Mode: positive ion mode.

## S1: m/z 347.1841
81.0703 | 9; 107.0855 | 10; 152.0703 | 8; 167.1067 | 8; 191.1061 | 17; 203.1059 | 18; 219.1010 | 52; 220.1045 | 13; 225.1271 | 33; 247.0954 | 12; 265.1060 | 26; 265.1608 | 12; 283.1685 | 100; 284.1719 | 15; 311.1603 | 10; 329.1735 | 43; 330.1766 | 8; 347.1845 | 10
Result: The ion is C20H27O5+. Estimated probability 1.00. Elutes at 479 s.
Assigned peaks: 347.1845 precursor; 329.1735 C20H25O4+ (loss of H2O); 283.1685 C19H23O2+ (loss of CH2O2 + H2O); 265.1060 C14H17O5+ (loss of C6H10); 247.0954 C14H15O4+; 225.1271 C16H17O+; 219.1010 C13H15O3+; 203.1059 C13H15O2+; 191.1061 C12H15O2+; 167.1067 C10H15O2+; 107.0855 C8H11+; 81.0703 C6H9+

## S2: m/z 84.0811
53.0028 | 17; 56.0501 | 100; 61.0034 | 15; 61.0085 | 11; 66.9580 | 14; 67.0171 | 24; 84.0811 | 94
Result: The ion is C5H10N+. Estimated probability 0.92. Elutes at 489 s.
Chance of each structure for C5H9N [M+H]+: 2-Methylbutyronitrile, CCC(C)C#N, p=13%; 2-ethylidenecyclopropan-1-amine, CC=C1CC1N, p=6%; 2-methyl-3-methylideneazetidine, C=C1CNC1C, p=6%; 2,4-dimethyl-1,2-dihydroazete, CC1=CC(C)N1, p=4%; N-(1-methylcyclopropyl)methanimine, C=NC1(C)CC1, p=4%; none of these, p=67%
Assigned peaks: 84.0811 precursor; 56.0501 C3H6N+ (loss of C2H4)

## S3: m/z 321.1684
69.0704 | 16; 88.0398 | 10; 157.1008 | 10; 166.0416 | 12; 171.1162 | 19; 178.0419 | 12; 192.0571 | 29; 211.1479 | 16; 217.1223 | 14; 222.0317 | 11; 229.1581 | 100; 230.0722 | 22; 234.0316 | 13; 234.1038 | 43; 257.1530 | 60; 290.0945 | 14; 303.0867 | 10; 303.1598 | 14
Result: The ion is C18H25O5+. Estimated probability 0.99. Elutes at 487 s.
Assigned peaks: 303.1598 C18H23O4+ (loss of H2O); 257.1530 C17H21O2+ (loss of CH2O2 + H2O); 234.1038 C17H14O+•; 229.1581 C16H21O+ (loss of C2H4O4); 217.1223 C14H17O2+; 211.1479 C16H19+; 171.1162 C13H15+; 157.1008 C12H13+; 69.0704 C5H9+

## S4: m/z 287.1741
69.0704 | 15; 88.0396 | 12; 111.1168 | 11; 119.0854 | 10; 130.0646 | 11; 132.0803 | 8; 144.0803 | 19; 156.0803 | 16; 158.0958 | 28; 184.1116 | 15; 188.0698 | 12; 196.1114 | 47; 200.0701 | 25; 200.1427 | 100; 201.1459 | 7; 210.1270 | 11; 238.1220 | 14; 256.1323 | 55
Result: C17H23N2O2+; most likely C17H22N2O2 as [M+H]+. No structure assigned. Estimated probability 0.98. Elutes at 475 s.
Chance of each structure for C17H22N2O2 [M+H]+: CNC(Cc1c[nH]c2cccc(CC=C(C)C)c12)C(=O)O, p=27%; CC(C)=CCC12CC(C(=O)O)N(C)C1Nc1ccccc12 (in silico), p=5%; none of these, p=68%
Assigned peaks: 256.1323 C16H18NO2+ (loss of CH5N); 238.1220 C16H16NO+ (loss of CH7NO); 210.1270 C15H16N+ (loss of C2H7NO2); 200.1427 C14H18N+ (loss of C3H5NO2); 200.0701 C12H10NO2+ (loss of C5H13N); 196.1114 C14H14N+ (loss of C3H9NO2); 188.0698 C11H10NO2+ (loss of C6H13N); 184.1116 C13H14N+; 158.0958 C11H12N+; 156.0803 C11H10N+; 144.0803 C10H10N+; 132.0803 C9H10N+; 130.0646 C9H8N+; 119.0854 C9H11+; 111.1168 C8H15+; 88.0396 C3H6NO2+; 69.0704 C5H9+

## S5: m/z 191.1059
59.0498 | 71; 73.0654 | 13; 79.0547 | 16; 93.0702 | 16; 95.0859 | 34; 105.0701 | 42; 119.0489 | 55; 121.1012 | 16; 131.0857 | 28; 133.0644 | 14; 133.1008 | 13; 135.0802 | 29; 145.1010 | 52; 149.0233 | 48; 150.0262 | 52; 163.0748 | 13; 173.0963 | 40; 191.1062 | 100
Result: The ion is C12H15O2+. Estimated probability 0.98. Elutes at 474 s.
Assigned peaks: 191.1062 precursor; 173.0963 C12H13O+ (loss of H2O); 163.0748 C10H11O2+ (loss of C2H4); 145.1010 C11H13+ (loss of CH2O2); 135.0802 C9H11O+ (loss of C3H4O); 133.1008 C10H13+ (loss of C2H2O2); 133.0644 C9H9O+ (loss of C3H6O); 131.0857 C10H11+ (loss of C2H4O2); 121.1012 C9H13+ (loss of C3H2O2); 119.0489 C8H7O+ (loss of C4H8O); 105.0701 C8H9+ (loss of C4H6O2); 95.0859 C7H11+ (loss of C5H4O2); 93.0702 C7H9+ (loss of C5H6O2); 79.0547 C6H7+; 73.0654 C4H9O+; 59.0498 C3H7O+

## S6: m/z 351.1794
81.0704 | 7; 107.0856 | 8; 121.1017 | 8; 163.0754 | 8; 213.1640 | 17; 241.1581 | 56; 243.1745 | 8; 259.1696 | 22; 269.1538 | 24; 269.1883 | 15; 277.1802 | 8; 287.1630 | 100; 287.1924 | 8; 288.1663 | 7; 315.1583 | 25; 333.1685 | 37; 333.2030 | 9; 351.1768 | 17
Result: C19H27O6+; most likely C19H26O6 as [M+H]+. No structure assigned. Estimated probability 0.95. Elutes at 487 s.
Assigned peaks: 351.1768 precursor; 333.1685 C19H25O5+ (loss of H2O); 315.1583 C19H23O4+ (loss of 2 H2O); 287.1630 C18H23O3+ (loss of CH2O2 + H2O); 277.1802 C17H25O3+ (loss of C2H2O3); 269.1538 C18H21O2+ (loss of CH6O4); 259.1696 C17H23O2+ (loss of C2H4O4); 243.1745 C17H23O+; 241.1581 C17H21O+; 213.1640 C16H21+; 163.0754 C10H11O2+; 121.1017 C9H13+; 107.0856 C8H11+; 81.0704 C6H9+

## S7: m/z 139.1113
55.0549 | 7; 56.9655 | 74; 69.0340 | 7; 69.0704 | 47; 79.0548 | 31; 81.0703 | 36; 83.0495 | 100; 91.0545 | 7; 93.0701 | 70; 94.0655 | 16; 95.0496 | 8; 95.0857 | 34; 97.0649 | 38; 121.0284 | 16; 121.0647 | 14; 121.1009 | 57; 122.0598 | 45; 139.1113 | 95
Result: The ion is C9H15O+. Estimated probability 1.00. Elutes at 486 s.
Assigned peaks: 139.1113 precursor; 121.1009 C9H13+ (loss of H2O); 97.0649 C6H9O+ (loss of C3H6); 95.0857 C7H11+ (loss of C2H4O); 95.0496 C6H7O+ (loss of C3H8); 93.0701 C7H9+ (loss of C2H6O); 91.0545 C7H7+ (loss of C2H8O); 83.0495 C5H7O+ (loss of C4H8); 81.0703 C6H9+ (loss of C3H6O); 79.0548 C6H7+ (loss of C3H8O); 69.0704 C5H9+ (loss of C4H6O); 69.0340 C4H5O+ (loss of C5H10); 55.0549 C4H7+ (loss of C5H8O)

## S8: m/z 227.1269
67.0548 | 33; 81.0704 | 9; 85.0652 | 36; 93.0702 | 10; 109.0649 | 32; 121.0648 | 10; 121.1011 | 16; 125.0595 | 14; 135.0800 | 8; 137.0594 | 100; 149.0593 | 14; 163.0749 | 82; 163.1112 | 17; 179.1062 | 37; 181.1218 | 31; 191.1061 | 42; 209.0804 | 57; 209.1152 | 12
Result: C12H19O4+; most likely C12H18O4 as [M+H]+. No structure assigned. Estimated probability 0.96. Elutes at 482 s.
Chance of each structure for C12H18O4 [M+H]+: Phomopsiketone G, CCCC(O)C1OCC2=C1C(O)CCC2=O, p=14%; none of these, p=86%
Assigned peaks: 191.1061 C12H15O2+ (loss of 2 H2O); 181.1218 C11H17O2+ (loss of CH2O2); 179.1062 C11H15O2+ (loss of CH4O2); 163.1112 C11H15O+ (loss of CH2O2 + H2O); 163.0749 C10H11O2+ (loss of C2H8O2); 149.0593 C9H9O2+ (loss of C3H10O2); 137.0594 C8H9O2+ (loss of C4H10O2); 135.0800 C9H11O+ (loss of C3H8O3); 125.0595 C7H9O2+; 121.1011 C9H13+; 121.0648 C8H9O+; 109.0649 C7H9O+; 93.0702 C7H9+; 85.0652 C5H9O+; 81.0704 C6H9+; 67.0548 C5H7+

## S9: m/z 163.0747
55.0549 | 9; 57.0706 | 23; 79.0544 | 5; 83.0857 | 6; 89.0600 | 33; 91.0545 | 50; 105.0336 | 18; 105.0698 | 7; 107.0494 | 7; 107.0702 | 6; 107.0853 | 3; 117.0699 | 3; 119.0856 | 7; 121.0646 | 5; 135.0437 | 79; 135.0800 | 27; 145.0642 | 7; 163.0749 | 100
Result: The ion is C10H11O2+. Estimated probability 1.00. Elutes at 480 s.
Assigned peaks: 163.0749 precursor; 145.0642 C10H9O+ (loss of H2O); 135.0800 C9H11O+ (loss of CO); 135.0437 C8H7O2+ (loss of C2H4); 121.0646 C8H9O+ (loss of C2H2O); 119.0856 C9H11+ (loss of CO2); 117.0699 C9H9+ (loss of CH2O2); 107.0853 C8H11+ (loss of C2O2); 107.0494 C7H7O+ (loss of C3H4O); 105.0698 C8H9+ (loss of C2H2O2); 105.0336 C7H5O+ (loss of C3H6O); 91.0545 C7H7+ (loss of C3H4O2); 79.0544 C6H7+ (loss of C4H4O2); 55.0549 C4H7+

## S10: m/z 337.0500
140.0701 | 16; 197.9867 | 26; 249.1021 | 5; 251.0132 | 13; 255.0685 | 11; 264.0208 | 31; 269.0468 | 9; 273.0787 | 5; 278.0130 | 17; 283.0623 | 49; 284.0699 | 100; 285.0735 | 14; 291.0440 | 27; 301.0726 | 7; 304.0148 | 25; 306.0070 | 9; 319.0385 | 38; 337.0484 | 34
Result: C16H15Cl2N2O2+; most likely C16H14Cl2N2O2 as [M+H]+. No structure assigned. Estimated probability 0.97. Elutes at 469 s.
Chance of each structure for C16H14Cl2N2O2 [M+H]+: 2,8-Dichlororugulovasine A, CNC1Cc2c(Cl)[nH]c3c(Cl)ccc(c23)C12C=C(C)C(=O)O2, p=26%; none of these, p=74%
Assigned peaks: 337.0484 precursor; 319.0385 C16H13Cl2N2O+ (loss of H2O); 306.0070 C15H10Cl2NO2+ (loss of CH5N); 301.0726 C16H14ClN2O2+ (loss of HCl); 291.0440 C15H13Cl2N2+ (loss of CH2O2); 284.0699 C16H13ClN2O+•; 283.0623 C16H12ClN2O+ (loss of H3ClO); 278.0130 C14H10Cl2NO+ (loss of C2H5NO); 273.0787 C15H14ClN2O+ (loss of CHClO); 269.0468 C15H10ClN2O+ (loss of CH5ClO); 264.0208 C13H10Cl2N2+•; 255.0685 C15H12ClN2+ (loss of CH3ClO2); 251.0132 C12H9Cl2N2+ (loss of C4H6O2); 249.1021 C16H13N2O+ (loss of H2Cl2O); 197.9867 C9H6Cl2N+; 140.0701 C7H10NO2+

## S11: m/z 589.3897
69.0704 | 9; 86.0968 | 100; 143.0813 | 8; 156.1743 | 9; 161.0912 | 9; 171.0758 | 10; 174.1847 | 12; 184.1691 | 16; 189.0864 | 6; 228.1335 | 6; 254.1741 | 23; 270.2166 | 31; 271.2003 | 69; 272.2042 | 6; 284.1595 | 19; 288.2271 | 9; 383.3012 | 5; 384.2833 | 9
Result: C27H53N6O8+; most likely C27H52N6O8 as [M+H]+. No structure assigned. Estimated probability 0.90. Elutes at 476 s.
Assigned peaks: 383.3012 C20H39N4O3+; 288.2271 C14H30N3O3+; 284.1595 C13H22N3O4+; 270.2166 C14H28N3O2+; 254.1741 C14H24NO3+; 228.1335 C10H18N3O3+; 189.0864 C7H13N2O4+; 184.1691 C11H22NO+; 174.1847 C10H24NO+; 171.0758 C7H11N2O3+; 161.0912 C6H13N2O3+; 156.1743 C10H22N+; 143.0813 C6H11N2O2+; 86.0968 C5H12N+; 69.0704 C5H9+

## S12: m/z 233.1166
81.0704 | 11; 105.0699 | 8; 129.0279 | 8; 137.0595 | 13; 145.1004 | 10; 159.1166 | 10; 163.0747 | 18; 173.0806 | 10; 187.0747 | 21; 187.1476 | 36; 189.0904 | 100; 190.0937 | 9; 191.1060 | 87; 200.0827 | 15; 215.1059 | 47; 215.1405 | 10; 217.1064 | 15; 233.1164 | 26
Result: The ion is C14H17O3+. Estimated probability 1.00. Elutes at 478 s.
Assigned peaks: 233.1164 precursor; 215.1059 C14H15O2+ (loss of H2O); 200.0827 C13H12O2+•; 191.1060 C12H15O2+ (loss of C2H2O); 189.0904 C12H13O2+ (loss of C2H4O); 187.0747 C12H11O2+ (loss of C2H6O); 163.0747 C10H11O2+ (loss of C4H6O); 159.1166 C12H15+ (loss of C2H2O3); 145.1004 C11H13+ (loss of C3H4O3); 137.0595 C8H9O2+ (loss of C6H8O); 105.0699 C8H9+; 81.0704 C6H9+

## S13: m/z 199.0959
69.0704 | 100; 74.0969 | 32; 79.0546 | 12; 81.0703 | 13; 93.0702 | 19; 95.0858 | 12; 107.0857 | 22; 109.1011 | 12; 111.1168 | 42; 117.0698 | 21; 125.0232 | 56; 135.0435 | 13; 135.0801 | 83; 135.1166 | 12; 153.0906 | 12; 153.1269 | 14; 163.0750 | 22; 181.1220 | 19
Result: C10H15O4+; most likely C10H14O4 as [M+H]+. No structure assigned. Estimated probability 0.94. Elutes at 478 s.
Assigned peaks: 163.0750 C10H11O2+ (loss of 2 H2O); 153.0906 C9H13O2+ (loss of CH2O2); 135.0801 C9H11O+ (loss of CH2O2 + H2O); 135.0435 C8H7O2+ (loss of C2H8O2); 125.0232 C6H5O3+ (loss of C4H10O); 117.0698 C9H9+ (loss of CH6O4); 111.1168 C8H15+ (loss of C2O4); 109.1011 C8H13+ (loss of C2H2O4); 107.0857 C8H11+ (loss of C2H4O4); 95.0858 C7H11+; 93.0702 C7H9+; 81.0703 C6H9+; 79.0546 C6H7+; 69.0704 C5H9+

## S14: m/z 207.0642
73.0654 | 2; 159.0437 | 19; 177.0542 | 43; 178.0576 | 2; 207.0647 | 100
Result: The ion is C11H11O4+. Estimated probability 1.00. Elutes at 477 s.
Assigned peaks: 207.0647 precursor; 177.0542 C10H9O3+ (loss of CH2O); 159.0437 C10H7O2+ (loss of CH4O2)

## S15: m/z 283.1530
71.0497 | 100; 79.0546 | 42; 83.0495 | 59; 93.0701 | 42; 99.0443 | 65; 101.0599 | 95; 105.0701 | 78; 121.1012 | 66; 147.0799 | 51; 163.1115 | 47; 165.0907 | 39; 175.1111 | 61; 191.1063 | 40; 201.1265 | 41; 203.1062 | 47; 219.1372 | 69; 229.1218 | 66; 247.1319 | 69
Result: C15H23O5+; most likely C15H22O5 as [M+H]+. No structure assigned. Estimated probability 0.91. Elutes at 475 s.
Assigned peaks: 247.1319 C15H19O3+ (loss of 2 H2O); 229.1218 C15H17O2+ (loss of 3 H2O); 219.1372 C14H19O2+ (loss of CH2O2 + H2O); 203.1062 C13H15O2+ (loss of C2H8O3); 201.1265 C14H17O+ (loss of CH6O4); 191.1063 C12H15O2+ (loss of C3H8O3); 175.1111 C12H15O+; 165.0907 C10H13O2+; 163.1115 C11H15O+; 147.0799 C10H11O+; 121.1012 C9H13+; 105.0701 C8H9+; 101.0599 C5H9O2+; 99.0443 C5H7O2+; 93.0701 C7H9+; 83.0495 C5H7O+; 79.0546 C6H7+; 71.0497 C4H7O+

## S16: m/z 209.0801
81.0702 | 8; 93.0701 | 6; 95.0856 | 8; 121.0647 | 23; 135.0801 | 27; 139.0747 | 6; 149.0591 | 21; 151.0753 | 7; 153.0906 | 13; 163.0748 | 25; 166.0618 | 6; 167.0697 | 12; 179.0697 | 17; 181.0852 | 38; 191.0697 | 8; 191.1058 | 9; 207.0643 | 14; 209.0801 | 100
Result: The ion is C11H13O4+. Estimated probability 1.00. Elutes at 470 s.
Assigned peaks: 209.0801 precursor; 191.0697 C11H11O3+ (loss of H2O); 181.0852 C10H13O3+ (loss of CO); 179.0697 C10H11O3+ (loss of CH2O); 167.0697 C9H11O3+ (loss of C2H2O); 166.0618 C9H10O3+•; 163.0748 C10H11O2+ (loss of CH2O2); 153.0906 C9H13O2+ (loss of C2O2); 151.0753 C9H11O2+ (loss of C2H2O2); 149.0591 C9H9O2+ (loss of C2H4O2); 139.0747 C8H11O2+ (loss of C3H2O2); 135.0801 C9H11O+ (loss of C2H2O3); 121.0647 C8H9O+ (loss of C3H4O3); 95.0856 C7H11+; 93.0701 C7H9+; 81.0702 C6H9+

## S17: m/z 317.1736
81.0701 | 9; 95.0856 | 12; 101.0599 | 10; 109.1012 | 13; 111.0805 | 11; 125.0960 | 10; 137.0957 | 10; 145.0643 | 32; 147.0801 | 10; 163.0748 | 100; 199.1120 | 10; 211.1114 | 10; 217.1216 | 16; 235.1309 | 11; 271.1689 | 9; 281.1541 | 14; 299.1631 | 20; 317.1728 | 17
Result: The ion is C19H25O4+. Estimated probability 0.97. Elutes at 483 s.
Assigned peaks: 317.1728 precursor; 299.1631 C19H23O3+ (loss of H2O); 281.1541 C19H21O2+ (loss of 2 H2O); 271.1689 C18H23O2+ (loss of CH2O2); 217.1216 C14H17O2+; 211.1114 C15H15O+; 199.1120 C14H15O+; 163.0748 C10H11O2+; 147.0801 C10H11O+; 145.0643 C10H9O+; 137.0957 C9H13O+; 125.0960 C8H13O+; 111.0805 C7H11O+; 109.1012 C8H13+; 101.0599 C5H9O2+; 95.0856 C7H11+; 81.0701 C6H9+

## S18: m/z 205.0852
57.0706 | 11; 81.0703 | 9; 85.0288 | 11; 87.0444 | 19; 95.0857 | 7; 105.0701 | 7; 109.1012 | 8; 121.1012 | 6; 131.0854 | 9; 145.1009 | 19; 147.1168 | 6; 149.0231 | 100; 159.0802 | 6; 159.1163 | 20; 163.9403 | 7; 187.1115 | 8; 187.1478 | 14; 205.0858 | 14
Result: The ion is C12H13O3+. Estimated probability 1.00. Elutes at 482 s.
Assigned peaks: 205.0858 precursor; 159.0802 C11H11O+ (loss of CH2O2); 149.0231 C8H5O3+ (loss of C4H8); 131.0854 C10H11+ (loss of C2H2O3); 121.1012 C9H13+ (loss of C3O3); 105.0701 C8H9+; 87.0444 C4H7O2+; 85.0288 C4H5O2+; 81.0703 C6H9+; 57.0706 C4H9+

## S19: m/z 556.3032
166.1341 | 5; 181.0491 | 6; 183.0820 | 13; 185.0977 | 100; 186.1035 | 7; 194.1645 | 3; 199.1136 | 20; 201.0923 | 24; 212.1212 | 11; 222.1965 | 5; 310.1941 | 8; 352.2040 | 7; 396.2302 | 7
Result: No annotation. Elutes at 472 s.

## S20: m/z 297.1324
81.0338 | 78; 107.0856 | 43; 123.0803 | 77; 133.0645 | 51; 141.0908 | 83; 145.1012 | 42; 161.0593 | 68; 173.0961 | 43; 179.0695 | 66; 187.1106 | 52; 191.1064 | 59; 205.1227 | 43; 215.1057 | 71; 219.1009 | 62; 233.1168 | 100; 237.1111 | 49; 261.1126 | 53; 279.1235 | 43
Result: C15H21O6+; most likely C15H20O6 as [M+H]+. No structure assigned. Estimated probability 0.91. Elutes at 479 s.
Assigned peaks: 279.1235 C15H19O5+ (loss of H2O); 261.1126 C15H17O4+ (loss of 2 H2O); 237.1111 C13H17O4+ (loss of C2H4O2); 233.1168 C14H17O3+ (loss of CH2O2 + H2O); 219.1009 C13H15O3+ (loss of C2H6O3); 215.1057 C14H15O2+ (loss of CH6O4); 205.1227 C13H17O2+ (loss of C2H4O4); 191.1064 C12H15O2+; 187.1106 C13H15O+; 179.0695 C10H11O3+; 173.0961 C12H13O+; 161.0593 C10H9O2+; 145.1012 C11H13+; 141.0908 C8H13O2+; 133.0645 C9H9O+; 123.0803 C8H11O+; 107.0856 C8H11+; 81.0338 C5H5O+

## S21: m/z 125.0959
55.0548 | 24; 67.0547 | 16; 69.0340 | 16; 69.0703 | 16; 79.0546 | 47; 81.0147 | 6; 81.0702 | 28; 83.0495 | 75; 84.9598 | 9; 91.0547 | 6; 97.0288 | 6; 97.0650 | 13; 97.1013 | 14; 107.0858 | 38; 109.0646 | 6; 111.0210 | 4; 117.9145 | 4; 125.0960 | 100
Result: The ion is C8H13O+. Estimated probability 0.99. Elutes at 469 s.
Assigned peaks: 125.0960 precursor; 109.0646 C7H9O+ (loss of CH4); 107.0858 C8H11+ (loss of H2O); 97.1013 C7H13+ (loss of CO); 97.0650 C6H9O+ (loss of C2H4); 91.0547 C7H7+ (loss of CH6O); 83.0495 C5H7O+ (loss of C3H6); 81.0702 C6H9+ (loss of C2H4O); 79.0546 C6H7+ (loss of C2H6O); 69.0703 C5H9+ (loss of C3H4O); 69.0340 C4H5O+ (loss of C4H8); 67.0547 C5H7+ (loss of C3H6O); 55.0548 C4H7+ (loss of C4H6O)

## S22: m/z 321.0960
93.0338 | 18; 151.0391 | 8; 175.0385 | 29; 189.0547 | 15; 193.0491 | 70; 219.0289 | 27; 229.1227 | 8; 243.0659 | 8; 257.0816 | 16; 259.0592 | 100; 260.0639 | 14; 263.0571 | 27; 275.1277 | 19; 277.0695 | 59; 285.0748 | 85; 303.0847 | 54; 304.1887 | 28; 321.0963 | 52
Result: C16H17O7+; most likely C16H16O7 as [M+H]+. No structure assigned. Estimated probability 0.96. Elutes at 474 s.
Assigned peaks: 321.0963 precursor; 285.0748 C16H13O5+ (loss of 2 H2O); 277.0695 C14H13O6+ (loss of C2H4O); 259.0592 C14H11O5+ (loss of C2H6O2); 257.0816 C15H13O4+ (loss of CH2O2 + H2O); 243.0659 C14H11O4+ (loss of C2H6O3); 219.0289 C11H7O5+; 193.0491 C10H9O4+; 189.0547 C11H9O3+; 175.0385 C10H7O3+; 151.0391 C8H7O3+; 93.0338 C6H5O+

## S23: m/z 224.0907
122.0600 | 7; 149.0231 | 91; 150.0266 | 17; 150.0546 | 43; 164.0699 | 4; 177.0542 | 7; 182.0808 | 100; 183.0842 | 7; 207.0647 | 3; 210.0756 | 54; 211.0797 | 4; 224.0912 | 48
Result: C11H14NO4+; most likely C11H13NO4 as [M+H]+. No structure assigned. Estimated probability 0.93. Elutes at 471 s.
Assigned peaks: 224.0912 precursor; 210.0756 C10H12NO4+ (loss of CH2); 182.0808 C9H12NO3+ (loss of C2H2O); 177.0542 C10H9O3+ (loss of CH5NO); 150.0546 C8H8NO2+ (loss of C3H6O2); 149.0231 C8H5O3+ (loss of C3H9NO); 122.0600 C7H8NO+

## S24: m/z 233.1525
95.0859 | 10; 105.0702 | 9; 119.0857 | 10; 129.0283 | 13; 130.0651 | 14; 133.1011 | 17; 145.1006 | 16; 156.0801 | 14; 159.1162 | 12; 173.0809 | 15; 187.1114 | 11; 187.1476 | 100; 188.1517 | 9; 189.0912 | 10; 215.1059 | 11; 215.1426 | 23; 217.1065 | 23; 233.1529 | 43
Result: The ion is C15H21O2+. Estimated probability 1.00. Elutes at 477 s.
Chance of each structure for C15H20O2 [M+H]+: C=C1C(=O)OC2CC3(C)CCCC(=C)C3CC12, p=10%; Alloalantolactone, C=C1C(=O)OC2CC3(C)CCCC(C)=C3CC12, p=4%; none of these, p=86%
Assigned peaks: 233.1529 precursor; 215.1426 C15H19O+ (loss of H2O); 189.0912 C12H13O2+ (loss of C3H8); 187.1476 C14H19+ (loss of CH2O2); 187.1114 C13H15O+ (loss of C2H6O); 159.1162 C12H15+ (loss of C3H6O2); 145.1006 C11H13+ (loss of C4H8O2); 133.1011 C10H13+; 119.0857 C9H11+; 105.0702 C8H9+; 95.0859 C7H11+

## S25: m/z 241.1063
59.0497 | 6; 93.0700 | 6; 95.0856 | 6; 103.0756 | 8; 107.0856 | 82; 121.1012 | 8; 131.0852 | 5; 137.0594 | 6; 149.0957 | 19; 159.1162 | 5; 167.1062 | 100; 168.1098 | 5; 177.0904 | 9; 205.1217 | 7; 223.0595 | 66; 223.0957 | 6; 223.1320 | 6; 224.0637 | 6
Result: C12H17O5+; most likely C12H16O5 as [M+H]+. No structure assigned. Estimated probability 0.93. Elutes at 475 s.
Assigned peaks: 223.0957 C12H15O4+ (loss of H2O); 177.0904 C11H13O2+ (loss of CH2O2 + H2O); 167.1062 C10H15O2+ (loss of C2H2O3); 149.0957 C10H13O+ (loss of C2H4O4); 137.0594 C8H9O2+; 131.0852 C10H11+; 121.1012 C9H13+; 107.0856 C8H11+; 103.0756 C5H11O2+; 95.0856 C7H11+; 93.0700 C7H9+; 59.0497 C3H7O+

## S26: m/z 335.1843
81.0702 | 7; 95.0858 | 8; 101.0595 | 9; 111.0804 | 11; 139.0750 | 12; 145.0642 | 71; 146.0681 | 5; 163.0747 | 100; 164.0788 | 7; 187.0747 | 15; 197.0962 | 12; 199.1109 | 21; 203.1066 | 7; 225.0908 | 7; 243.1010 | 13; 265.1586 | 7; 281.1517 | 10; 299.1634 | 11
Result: The ion is C19H27O5+. Estimated probability 0.99. Elutes at 484 s.
Assigned peaks: 299.1634 C19H23O3+ (loss of 2 H2O); 203.1066 C13H15O2+; 199.1109 C14H15O+; 187.0747 C12H11O2+; 163.0747 C10H11O2+; 145.0642 C10H9O+; 139.0750 C8H11O2+; 111.0804 C7H11O+; 101.0595 C5H9O2+; 95.0858 C7H11+; 81.0702 C6H9+

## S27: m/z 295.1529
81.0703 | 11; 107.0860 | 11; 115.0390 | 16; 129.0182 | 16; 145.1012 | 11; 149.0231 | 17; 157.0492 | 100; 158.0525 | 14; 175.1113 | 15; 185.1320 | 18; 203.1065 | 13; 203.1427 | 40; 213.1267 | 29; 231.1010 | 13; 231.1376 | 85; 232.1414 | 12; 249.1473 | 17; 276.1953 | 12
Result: The ion is C16H23O5+. Estimated probability 0.93. Elutes at 485 s.
Assigned peaks: 249.1473 C15H21O3+ (loss of CH2O2); 231.1376 C15H19O2+ (loss of CH2O2 + H2O); 231.1010 C14H15O3+ (loss of C2H8O2); 213.1267 C15H17O+ (loss of CH6O4); 203.1427 C14H19O+ (loss of C2H4O4); 203.1065 C13H15O2+ (loss of C3H8O3); 185.1320 C14H17+; 175.1113 C12H15O+; 157.0492 C7H9O4+; 149.0231 C8H5O3+; 145.1012 C11H13+; 129.0182 C5H5O4+; 115.0390 C5H7O3+; 107.0860 C8H11+; 81.0703 C6H9+

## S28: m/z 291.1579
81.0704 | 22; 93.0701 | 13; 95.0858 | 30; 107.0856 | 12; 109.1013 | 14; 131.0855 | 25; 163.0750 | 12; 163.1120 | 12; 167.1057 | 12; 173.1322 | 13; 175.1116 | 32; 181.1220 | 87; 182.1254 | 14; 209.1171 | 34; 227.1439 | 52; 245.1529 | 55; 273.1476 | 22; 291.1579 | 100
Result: The ion is C17H23O4+. Estimated probability 0.98. Elutes at 485 s.
Assigned peaks: 291.1579 precursor; 273.1476 C17H21O3+ (loss of H2O); 245.1529 C16H21O2+ (loss of CH2O2); 209.1171 C12H17O3+ (loss of C5H6O); 181.1220 C11H17O2+; 175.1116 C12H15O+; 173.1322 C13H17+; 167.1057 C10H15O2+; 163.1120 C11H15O+; 163.0750 C10H11O2+; 131.0855 C10H11+; 109.1013 C8H13+; 107.0856 C8H11+; 95.0858 C7H11+; 93.0701 C7H9+; 81.0704 C6H9+

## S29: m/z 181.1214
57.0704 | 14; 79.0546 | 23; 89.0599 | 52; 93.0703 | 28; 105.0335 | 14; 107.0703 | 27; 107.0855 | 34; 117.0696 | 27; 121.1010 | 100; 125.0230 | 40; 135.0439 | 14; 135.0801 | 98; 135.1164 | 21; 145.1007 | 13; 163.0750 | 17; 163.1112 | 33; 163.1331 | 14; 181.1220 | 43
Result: The ion is C11H17O2+. Estimated probability 1.00. Elutes at 483 s.
Assigned peaks: 181.1220 precursor; 163.1112 C11H15O+ (loss of H2O); 145.1007 C11H13+ (loss of 2 H2O); 135.1164 C10H15+ (loss of CH2O2); 135.0801 C9H11O+ (loss of C2H6O); 121.1010 C9H13+ (loss of C2H4O2); 117.0696 C9H9+ (loss of C2H8O2); 107.0855 C8H11+ (loss of C3H6O2); 93.0703 C7H9+ (loss of C4H8O2); 79.0546 C6H7+; 57.0704 C4H9+

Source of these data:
The study covers: Bacteria, Fungi
Instrument: Q Exactive Plus
Setting: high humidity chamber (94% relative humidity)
Material: building material coupon swab
Project: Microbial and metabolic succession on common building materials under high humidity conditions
